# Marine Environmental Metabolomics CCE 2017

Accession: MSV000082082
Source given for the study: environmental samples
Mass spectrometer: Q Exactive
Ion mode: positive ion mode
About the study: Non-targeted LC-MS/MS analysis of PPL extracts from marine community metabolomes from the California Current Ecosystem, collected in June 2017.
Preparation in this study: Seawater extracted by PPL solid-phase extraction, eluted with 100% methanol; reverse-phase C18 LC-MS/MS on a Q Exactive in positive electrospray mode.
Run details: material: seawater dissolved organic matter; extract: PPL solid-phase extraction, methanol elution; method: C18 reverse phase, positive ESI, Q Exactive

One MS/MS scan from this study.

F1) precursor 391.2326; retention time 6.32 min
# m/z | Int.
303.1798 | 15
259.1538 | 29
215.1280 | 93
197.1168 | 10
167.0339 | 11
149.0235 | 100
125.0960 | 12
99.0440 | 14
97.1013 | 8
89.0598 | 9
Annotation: Composition C19H35O8+; not identified further. Estimated probability 0.95.
Assigned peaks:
- 89.0598 = C4H9O2+
- 97.1013 = C7H13+
- 99.0440 = C5H7O2+
- 125.0960 = C8H13O+
- 149.0235 = C8H5O3+
- 167.0339 = C8H7O4+
- 197.1168 = C11H17O3+
- 215.1280 = C11H19O4+
- 259.1538 = C13H23O5+
- 303.1798 = C15H27O6+ (loss of C4H8O2)
